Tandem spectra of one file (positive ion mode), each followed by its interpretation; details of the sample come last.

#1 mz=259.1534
241.1436:13[C13H21O4+ (loss of H2O)] 223.1324:100[C13H19O3+ (loss of 2 H2O)] 205.1217:40[C13H17O2+ (loss of 3 H2O)] 203.0818:12 195.1378:43[C12H19O2+ (loss of CH2O2 + H2O)] 177.1274:52[C12H17O+ (loss of CH6O4)] 159.1167:17[C12H15+] 149.1326:18[C11H17+] 139.0755:11[C8H11O2+] 135.1169:12[C10H15+] 123.1168:11[C9H15+] 123.0806:11[C8H11O+] 121.1013:12[C9H13+] 95.0857:7[C7H11+] 86.0968:21 72.0814:13 69.0705:17[C5H9+] 58.0658:15
Assignment: Formula only (level 4): C13H22O5, [M+H]+. Eluted at 8.7 min.

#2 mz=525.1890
445.2331:9[C24H33N2O6+ (loss of SO3)] 267.1699:100[C14H23N2O3+] 251.1468:4 250.1433:82[C14H20NO3+] 249.1595:2 179.0706:2 137.0594:19[C8H9O2+] 72.0813:30[C4H10N+] 70.0656:2
Assignment: Likely formula C24H32N2O9S ([M+H]+, ion C24H33N2O9S+). Eluted at 8.7 min.
Candidates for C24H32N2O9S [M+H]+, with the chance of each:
  COc1cc(CCC(=O)NCCCCNC(=O)CCc2ccc(OS(=O)(=O)O)c(OC)c2)ccc1O (in silico) 22%
  other 78%

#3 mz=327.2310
327.2330:35[C22H31O2+ precursor] 309.2236:28 291.1934:48 273.1845:41[C18H25O2+ (loss of C4H6)] 221.1532:52[C14H21O2+] 191.0696:29 189.1121:36 125.0960:55[C8H13O+] 123.0804:62[C8H11O+] 121.1011:28[C9H13+] 107.0855:26[C8H11+] 97.1015:29[C7H13+] 97.0651:28[C6H9O+] 95.0859:100[C7H11+] 93.0703:36[C7H9+] 81.0703:42[C6H9+] 71.0498:27[C4H7O+] 57.0342:38[C3H5O+]
Assignment: Formula only (level 4): ion C22H31O2+; adduct uncertain. Eluted at 8.7 min.

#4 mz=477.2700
263.1387:53[C14H19N2O3+] 215.1387:58[C10H19N2O3+] 187.1439:100[C9H19N2O2+] 120.0808:65[C8H10N+] 116.0707:75[C5H10NO2+] 101.0711:3 86.0967:5[C5H12N+] 74.0606:2 70.0657:6[C4H8N+]
Assignment: Likely formula C24H36N4O6 ([M+H]+, ion C24H37N4O6+). Class: Polypeptides. Eluted at 8.7 min.
Candidates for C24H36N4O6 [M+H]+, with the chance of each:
  CCC(C)C(NC(=O)C(N)C(C)O)C(=O)NC(Cc1ccccc1)C(=O)N1CCCC1C(=O)O (in silico) 19%
  CC(C)CC(NC(=O)C(N)C(C)O)C(=O)NC(Cc1ccccc1)C(=O)N1CCCC1C(=O)O (in silico) 3%
  other 78%

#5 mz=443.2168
443.2171:84[C24H31N2O6+ precursor] 426.1904:38[C24H28NO6+ (loss of NH3)] 425.2062:100[C24H29N2O5+ (loss of H2O)] 355.1166:56[C20H19O6+ (loss of C4H12N2)] 354.1327:48[C20H20NO5+ (loss of C4H11NO)] 323.0899:5 313.1060:24[C18H17O5+] 312.1234:4[C18H18NO4+] 281.0815:2 177.0543:4[C10H9O3+] 89.1076:7[C4H13N2+] 86.0966:2 72.0813:89[C4H10N+] 70.0657:5[C4H8N+]
Assignment: Composition C24H31N2O6+; not identified further. Eluted at 8.7 min.

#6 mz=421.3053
421.3058:71[C24H41N2O4+ precursor] 376.2841:8[C23H38NO3+ (loss of CH3NO)] 293.2297:2 292.2267:100[C18H30NO2+] 274.2162:2 130.0862:38[C6H12NO2+] 84.0812:40[C5H10N+]
Assignment: Ion formula probably C24H41N2O4+. Eluted at 8.7 min.

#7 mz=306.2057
306.2058:100[C18H28NO3+ precursor] 250.1425:2 238.0781:5 220.0683:4 206.1174:86[C12H16NO2+] 166.0861:29[C9H12NO2+] 149.0595:33[C9H9O2+] 123.1167:5[C9H15+] 109.1015:2 105.0337:4[C7H5O+] 85.0652:4[C5H9O+]
Assignment: Likely formula C18H27NO3 ([M+H]+, ion C18H28NO3+). Class: Benzene and substituted derivatives. Eluted at 8.7 min.
Candidates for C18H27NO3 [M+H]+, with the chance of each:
  CC1(C)CC(O)CC(C)(C)N1CCOC(=O)c1ccccc1 (in silico) 20%
  other 80%

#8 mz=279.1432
175.0962:16[C8H15O4+] 167.0339:3 149.0231:100[C8H5O3+] 131.0702:98[C6H11O3+] 120.0807:3 113.0598:76[C6H9O2+] 105.0548:2 103.0755:4 87.0444:38[C4H7O2+] 69.0340:13[C4H5O+] 59.0498:24[C3H7O+] 57.0706:11[C4H9+]
Assignment: Likely formula C12H22O7 ([M+H]+, ion C12H23O7+). Eluted at 8.8 min.

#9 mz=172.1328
172.1327:6[C9H18NO2+ precursor] 155.1064:13[C9H15O2+ (loss of NH3)] 149.9404:4 148.9768:38 137.0958:6[C9H13O+ (loss of H2O + NH3)] 130.9664:8 125.9609:8 119.0856:8[C9H11+ (loss of 2 H2O + NH3)] 111.0805:4 109.1013:100[C8H13+ (loss of CH5NO2)] 107.9505:3 95.0858:6[C7H11+ (loss of C2H7NO2)] 93.0703:2 89.0713:4 83.0859:6[C6H11+ (loss of C3H7NO2)] 71.0497:3 67.0548:31[C5H7+] 59.0498:3
Assignment: Likely formula C9H14O2 ([M+NH4]+, ion C9H18NO2+). Eluted at 8.8 min.

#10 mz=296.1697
278.1749:4 261.1322:6 219.2101:3 175.0962:18[C8H15O4+] 149.0808:5[C6H13O4+] 131.0702:100[C6H11O3+] 113.0598:56[C6H9O2+] 103.0755:3 97.1014:3 95.0858:4 87.0444:21[C4H7O2+] 83.0861:3 71.0860:3 69.0704:2 69.0339:6[C4H5O+] 59.0499:11[C3H7O+]
Assignment: Likely formula C12H22O7 ([M+NH4]+, ion C12H26NO7+). Eluted at 8.8 min.

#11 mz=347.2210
329.2105:87[C21H29O3+ (loss of H2O)] 311.2000:100[C21H27O2+ (loss of 2 H2O)] 301.2155:19[C20H29O2+ (loss of CH2O2)] 293.1885:18 283.2050:26[C20H27O+ (loss of CH2O2 + H2O)] 265.1946:34[C20H25+ (loss of CH6O4)] 255.2098:13[C19H27+ (loss of C2H4O4)] 253.1947:15[C19H25+ (loss of C2H6O4)] 251.1789:18[C19H23+ (loss of C2H8O4)] 173.1323:24[C13H17+] 161.1321:14[C12H17+] 159.1166:34[C12H15+] 151.0753:11[C9H11O2+] 147.1166:22[C11H15+] 145.1008:15[C11H13+] 135.1167:11[C10H15+] 95.0858:10[C7H11+] 81.0702:10[C6H9+]
Assignment: Composition C21H31O4+; not identified further. Class: Steroids and steroid derivatives. Eluted at 8.8 min.
Candidates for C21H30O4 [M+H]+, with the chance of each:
  CC12CCC(O)CC1=CCC1C2CCC2(C)C1CC1OC12C(=O)CO 11%
  CC1OC(=O)C23CCC4C(CC=C5CC(O)CCC54C)C2(O)CCC13 6%
  other 83%

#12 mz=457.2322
457.2336:100[C25H33N2O6+ precursor] 440.3162:2 440.2070:7[C25H30NO6+ (loss of NH3)] 439.2217:52[C25H31N2O5+ (loss of H2O)] 386.2682:2 355.1165:39[C20H19O6+] 354.1332:19[C20H20NO5+] 313.1065:15[C18H17O5+] 312.1230:2 281.0818:2 129.1024:2 116.0709:3[C5H10NO2+] 103.1232:10[C5H15N2+] 86.0968:63[C5H12N+] 84.0812:8[C5H10N+] 72.0813:2 70.0657:3 69.0705:2
Assignment: Composition C25H33N2O6+; not identified further. Eluted at 8.8 min.

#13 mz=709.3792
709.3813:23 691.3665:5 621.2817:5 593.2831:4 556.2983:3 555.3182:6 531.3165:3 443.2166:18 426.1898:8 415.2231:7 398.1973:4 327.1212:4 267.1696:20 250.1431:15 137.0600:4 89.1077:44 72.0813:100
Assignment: Unknown. Eluted at 8.8 min.

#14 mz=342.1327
342.1330:42[C19H20NO5+ precursor] 326.1100:4 325.1064:100[C19H17O5+ (loss of NH3)] 324.1223:11[C19H18NO4+ (loss of H2O)] 313.1063:3 299.0909:3 219.0648:21[C12H11O4+] 203.0700:2 123.0441:2 107.0492:28[C7H7O+] 70.0657:5[C4H8N+]
Assignment: Composition C19H20NO5+; not identified further. Eluted at 8.8 min.

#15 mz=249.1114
249.1115:100[C14H17O4+ precursor] 231.1009:8[C14H15O3+ (loss of H2O)] 221.1165:5[C13H17O3+ (loss of CO)] 219.1011:2[C13H15O3+ (loss of CH2O)] 216.0777:3[C13H12O3+•] 204.0777:8[C12H12O3+•] 199.0748:4[C13H11O2+ (loss of CH6O2)] 189.0909:11[C12H13O2+ (loss of C2H4O2)] 187.0751:23[C12H11O2+ (loss of C2H6O2)] 173.0593:3[C11H9O2+ (loss of C3H8O2)] 171.0799:4[C12H11O+ (loss of C2H6O3)] 161.0958:6[C11H13O+ (loss of C3H4O3)] 159.0801:18[C11H11O+ (loss of C3H6O3)] 157.0646:4[C11H9O+ (loss of C3H8O3)] 145.0644:3[C10H9O+] 143.0854:2[C11H11+] 131.0854:7[C10H11+] 129.0700:3[C10H9+]
Assignment: Composition C14H17O4+; not identified further. Eluted at 8.8 min.

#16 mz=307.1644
289.1800:3 270.0316:2 238.0785:8 225.0331:2 220.0677:8 182.0810:26[C9H12NO3+] 170.0811:4[C8H12NO3+] 164.0703:100[C9H10NO2+] 152.0704:16[C8H10NO2+] 138.0911:34[C8H12NO+] 136.0753:4[C8H10NO+] 126.0914:5[C7H12NO+] 95.0858:2 74.0969:5[C4H12N+]
Assignment: Composition C16H23N2O4+; not identified further. Eluted at 8.8 min.

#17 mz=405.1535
387.2549:8 369.2424:20 357.1324:12[C20H21O6+ (loss of CH4O2)] 351.2315:17 325.1065:6[C19H17O5+ (loss of C2H8O3)] 315.1221:8[C18H19O5+ (loss of C3H6O3)] 289.2159:6 287.2003:7 271.2048:16 269.1893:10 253.1944:14 233.0803:8[C13H13O4+] 221.0802:13[C12H13O4+] 203.0700:100[C12H11O3+] 175.0749:7[C11H11O2+] 167.0700:13[C9H11O3+] 161.0594:53[C10H9O2+] 95.0859:6[C7H11+]
Assignment: Composition C21H25O8+; not identified further. Eluted at 8.8 min.

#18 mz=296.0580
296.0583:81[C13H14NO5S+ precursor] 268.0634:20[C12H14NO4S+ (loss of CO)] 250.0528:100[C12H12NO3S+ (loss of CH2O2)] 222.0579:20[C11H12NO2S+ (loss of C2H2O3)] 207.0478:23[C11H11O2S+ (loss of C2H3NO3)] 207.0109:57[C10H7O3S+ (loss of C3H7NO2)] 192.0658:27[C10H10NO3+] 181.0314:54[C9H9O2S+] 177.0544:19[C10H9O3+] 149.0597:24[C9H9O2+] 149.0053:74[C8H5OS+] 137.0594:41[C8H9O2+] 118.0864:30 100.0759:48[C5H10NO+] 97.1015:23 83.0859:15 71.0859:17 69.0703:19[C5H9+]
Assignment: Likely formula C13H13NO5S ([M+H]+, ion C13H14NO5S+). Eluted at 8.8 min.

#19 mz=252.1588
252.1591:100[C14H22NO3+ precursor] 234.1485:46[C14H20NO2+ (loss of H2O)] 206.1538:15[C13H20NO+ (loss of CH2O2)] 193.0853:2 107.0855:2 95.0860:1 84.0813:1 81.0703:2[C6H9+] 59.0498:2[C3H7O+]
Assignment: Likely formula C14H21NO3 ([M+H]+, ion C14H22NO3+). Eluted at 8.8 min.
Candidates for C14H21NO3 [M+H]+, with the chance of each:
  CC(C)CC(NCCc1ccc(O)cc1)C(=O)O 10%
  8-(5-hydroxy-6-methyl-2-pyridinyl)octanoic acid, Cc1nc(CCCCCCCC(=O)O)ccc1O 6%
  2-[(2-hydroxy-2-phenylethyl)amino]-4-methylpentanoic acid, CC(C)CC(NCC(O)c1ccccc1)C(=O)O 5%
  other 79%

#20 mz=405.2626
387.2543:20 369.2425:42[C24H33O3+ (loss of 2 H2O)] 357.1330:12 351.2313:32[C24H31O2+ (loss of 3 H2O)] 333.2206:11[C24H29O+ (loss of H8O4)] 289.2175:9 287.2004:16[C19H27O2+] 271.2049:29[C19H27O+] 269.1894:23[C19H25O+] 253.1945:29[C19H25+] 251.1790:15 221.0810:12[C12H13O4+] 203.0700:100[C12H11O3+] 167.0701:15[C9H11O3+] 161.0595:56[C10H9O2+] 145.1008:11[C11H13+] 95.0857:14[C7H11+] 81.0704:10[C6H9+]
Assignment: Likely formula C24H36O5 ([M+H]+, ion C24H37O5+). Class: Steroids and steroid derivatives. Eluted at 8.9 min.

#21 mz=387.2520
369.2431:100[C24H33O3+ (loss of H2O)] 351.2311:90[C24H31O2+ (loss of 2 H2O)] 333.2206:29[C24H29O+ (loss of 3 H2O)] 323.2354:18 309.2193:19 271.2055:34[C19H27O+] 269.1891:23[C19H25O+] 253.1948:59[C19H25+] 251.1785:16[C19H23+] 209.1325:18[C16H17+] 203.0698:71[C12H11O3+] 161.1320:17[C12H17+] 159.1170:19[C12H15+] 157.1013:19[C12H13+] 147.1165:18[C11H15+] 107.0860:24[C8H11+] 95.0857:22[C7H11+] 81.0703:18[C6H9+]
Assignment: Level 4: C24H35O4+. Co-elutes with scan 20, which gives this ion as a fragment: possibly formed in the source. Eluted at 8.9 min.

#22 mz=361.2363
361.2367:14[C22H33O4+ precursor] 343.2258:37[C22H31O3+ (loss of H2O)] 325.2156:100[C22H29O2+ (loss of 2 H2O)] 315.2324:11[C21H31O2+ (loss of CH2O2)] 313.2155:13[C21H29O2+ (loss of CH4O2)] 307.2055:29[C22H27O+ (loss of 3 H2O)] 297.2204:34[C21H29O+ (loss of CH2O2 + H2O)] 279.2100:23[C21H27+ (loss of CH6O4)] 269.1890:9[C19H25O+ (loss of C3H8O3)] 253.1940:15 251.1787:12[C19H23+] 173.1322:16[C13H17+] 161.1324:11[C12H17+] 159.1163:20[C12H15+] 147.1165:14[C11H15+] 133.1010:8[C10H13+] 95.0859:9[C7H11+] 81.0702:9[C6H9+]
Assignment: Composition C22H33O4+; not identified further. Eluted at 8.9 min.

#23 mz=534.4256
534.4247:100[C31H56N3O4+ precursor] 518.4003:2 517.3996:62[C31H53N2O4+ (loss of NH3)] 463.3510:18 446.3255:44[C27H44NO4+ (loss of C4H12N2)] 394.1195:2 333.2908:2 273.1447:6 263.1387:9[C14H19N2O3+] 245.1487:18[C11H21N2O4+] 132.0652:5[C5H10NO3+] 120.0807:10[C8H10N+] 116.0708:16[C5H10NO2+] 86.0968:7[C5H12N+] 84.0814:2 74.0970:2 72.0813:24[C4H10N+] 70.0657:3[C4H8N+]
Assignment: Likely formula C31H55N3O4 ([M+H]+, ion C31H56N3O4+). Class: Steroids and steroid derivatives. Eluted at 8.9 min.
Candidates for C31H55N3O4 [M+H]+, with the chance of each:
  CC(CCC(=O)NCCCNCCCCN)C1CCC2C3C(=O)C(O)C4CC(O)CCC4(C)C3CCC12C (in silico) 13%
  CC(CCC(=O)NCCCNCCCCN)C1CCC2C3C(O)CC4CC(O)CCC4(C)C3CC(=O)C12C (in silico) 4%
  other 83%

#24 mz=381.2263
363.2159:22[C21H31O5+ (loss of H2O)] 194.1261:2 193.1221:100[C12H17O2+] 147.1166:14[C11H15+] 105.0699:3
Assignment: Composition C21H33O6+; not identified further. Another ion of the same compound would help confirm this. Eluted at 8.9 min.

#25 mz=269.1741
233.1531:63[C15H21O2+ (loss of 2 H2O)] 215.1426:51[C15H19O+ (loss of 3 H2O)] 205.1584:29[C14H21O+ (loss of CH2O2 + H2O)] 191.1427:40[C13H19O+ (loss of C2H6O3)] 187.1480:36[C14H19+ (loss of CH6O4)] 179.1063:100[C11H15O2+ (loss of C4H10O2)] 173.1321:32[C13H17+ (loss of C2H8O4)] 163.1480:25[C12H19+] 151.1114:25[C10H15O+] 135.0803:78[C9H11O+] 121.1012:25[C9H13+] 109.1014:32[C8H13+] 107.0856:34[C8H11+] 95.0858:54[C7H11+] 93.0702:29[C7H9+] 83.0861:28[C6H11+] 81.0704:40[C6H9+] 69.0705:24[C5H9+]
Assignment: Likely formula C15H24O4 ([M+H]+, ion C15H25O4+). Eluted at 8.9 min.

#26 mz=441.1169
441.1179:4[C23H21O9+ precursor] 368.0849:3 367.0805:100[C20H15O7+ (loss of C3H6O2)] 357.1794:3 353.0648:8[C19H13O7+ (loss of C4H8O2)] 349.0699:25[C20H13O6+ (loss of C3H8O3)] 335.0544:39[C19H11O6+] 323.0932:2 291.0650:3 86.0967:2
Assignment: Likely formula C23H20O9 ([M+H]+, ion C23H21O9+). Eluted at 8.9 min.

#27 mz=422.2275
363.2154:13[C19H29N3O4+•] 279.1696:5[C15H23N2O3+] 277.1183:4 229.1543:100[C11H21N2O3+] 211.1437:20[C11H19N2O2+] 193.1218:18[C12H17O2+] 185.1283:13[C9H17N2O2+] 183.1488:4 169.1333:4[C9H17N2O+] 167.1177:4[C9H15N2O+] 166.0859:4 143.0813:9[C6H11N2O2+] 128.1070:7[C7H14NO+] 120.0808:5[C8H10N+] 116.0706:47[C5H10NO2+] 98.0601:5[C5H8NO+] 86.0968:47[C5H12N+] 74.0605:13[C3H8NO+]
Assignment: Likely formula C21H31N3O6 ([M+H]+, ion C21H32N3O6+). Class: Carboxylic acids and derivatives. Eluted at 8.9 min.

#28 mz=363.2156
363.2176:29[C21H31O5+ precursor] 345.2427:4 345.2057:26[C21H29O4+ (loss of H2O)] 327.2309:6 327.1946:8[C21H27O3+ (loss of 2 H2O)] 309.1833:3 291.1953:7[C18H27O3+ (loss of C3H4O2)] 269.1903:6[C19H25O+ (loss of C2H6O4)] 199.1478:3 193.1221:100[C12H17O2+] 175.1116:33[C12H15O+] 151.0752:3 147.1166:21[C11H15+] 121.1017:5[C9H13+] 105.0702:6[C8H9+] 95.0858:3 86.0969:3 81.0701:6[C6H9+]
Assignment: Composition C21H31O5+; not identified further. Possibly an in-source product of scan 24. Eluted at 8.9 min.

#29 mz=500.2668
464.2466:5[C25H38NO5S+ (loss of 2 H2O)] 446.2353:18[C25H36NO4S+ (loss of 3 H2O)] 339.2311:23[C23H31O2+] 321.2207:100[C23H29O+] 303.2099:8[C23H27+] 297.2186:3 279.2103:10 279.1742:5 277.1946:3 270.1973:4 265.1582:6[C19H21O+] 253.1584:4[C18H21O+] 252.1867:5 239.1425:16[C17H19O+] 227.1421:4[C16H19O+] 213.1269:3 211.1476:6[C16H19+] 126.0220:13[C2H8NO3S+]
Assignment: Likely formula C25H41NO7S ([M+H]+, ion C25H42NO7S+). Class: Steroids and steroid derivatives. Eluted at 8.9 min.
Candidates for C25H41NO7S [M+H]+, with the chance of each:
  CC(CC(=O)NCCS(=O)(=O)O)C1CCC2C3C(=O)CC4CC(O)CCC4(C)C3CC(O)C12C (in silico) 19%
  other 81%

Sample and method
Organism or sample type: Mus musculus
Study design: Study of the effect of hyperoside (hyperin) on lipid metabolism in high-fat diet fed mice, using a multi-omics strategy including metabolomics, transcriptomics and gut flora analysis.
Treatment: high-fat diet
Study: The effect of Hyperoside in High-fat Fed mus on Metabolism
